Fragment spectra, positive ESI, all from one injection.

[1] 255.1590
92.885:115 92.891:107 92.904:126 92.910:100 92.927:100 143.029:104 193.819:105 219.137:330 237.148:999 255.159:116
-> Ion formula C14H23O4+; adduct and structure open. Estimated probability 0.92. tR 6.7 min.
Assigned peaks: 219.137 = C14H19O2+ (loss of 2 H2O); 237.148 = C14H21O3+ (loss of H2O); 255.159 = C14H23O4+ (precursor)

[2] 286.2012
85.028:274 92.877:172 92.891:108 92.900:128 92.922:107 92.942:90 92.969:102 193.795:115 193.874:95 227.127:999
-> Ion formula C15H28NO4+; adduct and structure open. Estimated probability 0.98. tR 6.7 min.
Assigned peaks: 85.028 = C4H5O2+; 227.127 = C12H19O4+ (loss of C3H9N)

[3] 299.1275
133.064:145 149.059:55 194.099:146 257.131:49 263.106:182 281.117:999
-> Ion formula C18H19O4+; adduct and structure open. Estimated probability 1.00. tR 6.7 min.
Assigned peaks: 133.064 = C9H9O+; 149.059 = C9H9O2+; 263.106 = C18H15O2+ (loss of 2 H2O); 281.117 = C18H17O3+ (loss of H2O)

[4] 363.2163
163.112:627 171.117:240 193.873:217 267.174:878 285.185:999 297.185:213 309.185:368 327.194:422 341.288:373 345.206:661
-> Ion C21H31O5+, likely [M+H]+ of C21H30O5; structure open. Estimated probability 0.91. tR 6.9 min.
Candidates for C21H30O5 [M+H]+, with the chance of each: 0.18 CC12CCC(=O)C=C1CCC1C2C(=O)CC2(C)C1CCC2(O)C(O)CO; 0.08 CC12CCC(=O)C=C1CCC1C2C(O)CC23COC(O)(CO)C2CCC13; 0.06 CC12CCC(=O)C=C1CCC1C2C(O)CC2(C)C1CCC21OC1(O)CO; 0.05 CC12CCC(=O)C=C1CCC1C2C(=O)CC2(C)C(C(O)CO)CCC12O; 0.63 none of these
Assigned peaks: 163.112 = C11H15O+; 171.117 = C13H15+; 267.174 = C19H23O+ (loss of C2H8O4); 285.185 = C19H25O2+ (loss of C2H6O3); 297.185 = C20H25O2+ (loss of CH6O3); 309.185 = C21H25O2+ (loss of 3 H2O); 327.194 = C21H27O3+ (loss of 2 H2O); 345.206 = C21H29O4+ (loss of H2O)

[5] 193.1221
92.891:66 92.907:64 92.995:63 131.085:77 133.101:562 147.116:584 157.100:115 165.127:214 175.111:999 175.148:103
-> Ion formula C12H17O2+; adduct and structure open. Estimated probability 1.00. tR 6.9 min.
Assigned peaks: 131.085 = C10H11+ (loss of C2H6O2); 133.101 = C10H13+ (loss of C2H4O2); 147.116 = C11H15+ (loss of CH2O2); 157.100 = C12H13+ (loss of 2 H2O); 165.127 = C11H17O+ (loss of CO); 175.111 = C12H15O+ (loss of H2O)

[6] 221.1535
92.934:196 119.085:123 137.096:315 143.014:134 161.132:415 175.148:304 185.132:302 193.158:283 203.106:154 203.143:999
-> Ion formula C14H21O2+; adduct and structure open. Estimated probability 1.00. tR 7.1 min.
Assigned peaks: 119.085 = C9H11+; 137.096 = C9H13O+ (loss of C5H8O); 161.132 = C12H17+ (loss of C2H4O2); 175.148 = C13H19+ (loss of CH2O2); 185.132 = C14H17+ (loss of 2 H2O); 193.158 = C13H21O+ (loss of CO); 203.143 = C14H19O+ (loss of H2O)

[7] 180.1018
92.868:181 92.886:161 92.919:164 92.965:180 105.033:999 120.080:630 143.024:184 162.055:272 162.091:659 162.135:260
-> Ion C10H14NO2+, likely [M+H]+ of C10H13NO2; structure open. Estimated probability 0.94. tR 7.8 min.
Candidates for C10H13NO2 [M+H]+, with the chance of each: 0.14 N-(1-hydroxypropan-2-yl)benzamide, CC(CO)NC(=O)c1ccccc1; 0.04 1-(5-acetyl-2-methyl-1,2-dihydropyridin-3-yl)ethanone, CC(=O)C1=CNC(C)C(C(C)=O)=C1; 0.82 none of these
Assigned peaks: 105.033 = C7H5O+ (loss of C3H9NO); 120.080 = C8H10N+ (loss of C2H4O2); 162.091 = C10H12NO+ (loss of H2O)

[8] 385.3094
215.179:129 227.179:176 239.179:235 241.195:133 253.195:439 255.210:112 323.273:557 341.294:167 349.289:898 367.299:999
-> Tentative composition C26H41O2+. Estimated probability 0.84. tR 8.3 min.
Assigned peaks: 215.179 = C16H23+; 227.179 = C17H23+; 239.179 = C18H23+; 241.195 = C18H25+; 253.195 = C19H25+; 255.210 = C19H27+; 323.273 = C24H35+ (loss of C2H6O2); 349.289 = C26H37+ (loss of 2 H2O); 367.299 = C26H39O+ (loss of H2O)

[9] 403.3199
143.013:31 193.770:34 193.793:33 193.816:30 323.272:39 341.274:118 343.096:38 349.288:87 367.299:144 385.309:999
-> Ion C26H43O3+, likely [M+H]+ of C26H42O3; structure open. Estimated probability 0.93. tR 8.3 min.
Candidates for C26H42O3 [M+H]+, with the chance of each: 0.13 CC(=O)C12CCCCC1CC1C3CC(C)C4(O)CC(O)CCC4(C)C3CCC12C; 0.09 CC(CCCC(C)(C)O)C1CCC2C(=CC=C3CC(O)CCC3=O)CCCC21C; 0.78 none of these
Assigned peaks: 349.288 = C26H37+ (loss of 3 H2O); 367.299 = C26H39O+ (loss of 2 H2O); 385.309 = C26H41O2+ (loss of H2O)

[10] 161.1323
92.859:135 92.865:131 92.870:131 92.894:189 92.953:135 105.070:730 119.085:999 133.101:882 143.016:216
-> Ion formula C12H17+; adduct and structure open. Estimated probability 1.00. tR 8.5 min.
Candidates for C12H18O [M+H-H2O]+, with the chance of each: 0.26 1-ethenyl-2-methyl-5-prop-1-en-2-ylcyclohex-2-en-1-ol, C=CC1(O)CC(C(=C)C)CC=C1C; 0.18 CC1(C)C2CC=C(C3(O)CC3)C1C2; 0.07 3-(6,6-dimethyl-2-bicyclo[3.1.1]hept-2-enyl)prop-2-en-1-ol, CC1(C)C2CC=C(C=CCO)C1C2; 0.07 2-ethenyl-6-ethylidenebicyclo[2.2.2]octan-2-ol, C=CC1(O)CC2CCC1C(=CC)C2; 0.42 none of these
Assigned peaks: 105.070 = C8H9+ (loss of C4H8); 119.085 = C9H11+ (loss of C3H6); 133.101 = C10H13+ (loss of C2H4)

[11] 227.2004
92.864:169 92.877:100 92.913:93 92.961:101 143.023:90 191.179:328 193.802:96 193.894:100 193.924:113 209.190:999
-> Ion formula C14H27O2+; adduct and structure open. Estimated probability 0.99. tR 9.0 min.
Assigned peaks: 191.179 = C14H23+ (loss of 2 H2O); 209.190 = C14H25O+ (loss of H2O)

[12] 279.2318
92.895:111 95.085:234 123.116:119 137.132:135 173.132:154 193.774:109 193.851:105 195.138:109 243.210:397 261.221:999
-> Ion formula C18H31O2+; adduct and structure open. Estimated probability 1.00. tR 9.2 min.
Assigned peaks: 95.085 = C7H11+; 123.116 = C9H15+; 137.132 = C10H17+; 195.138 = C12H19O2+ (loss of C6H12); 243.210 = C18H27+ (loss of 2 H2O); 261.221 = C18H29O+ (loss of H2O)

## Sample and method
Organism or sample type: Homo sapiens
MS platform: LTQ Orbitrap
Study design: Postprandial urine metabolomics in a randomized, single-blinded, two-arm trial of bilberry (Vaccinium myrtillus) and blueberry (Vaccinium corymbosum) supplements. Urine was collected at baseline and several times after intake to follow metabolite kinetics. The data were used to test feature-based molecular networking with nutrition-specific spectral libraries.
This injection: treatment: bilberry (Vaccinium myrtillus) supplement; method: positive ionization, DDA, LTQ Orbitrap; time: 24 h; material: urine
Dataset: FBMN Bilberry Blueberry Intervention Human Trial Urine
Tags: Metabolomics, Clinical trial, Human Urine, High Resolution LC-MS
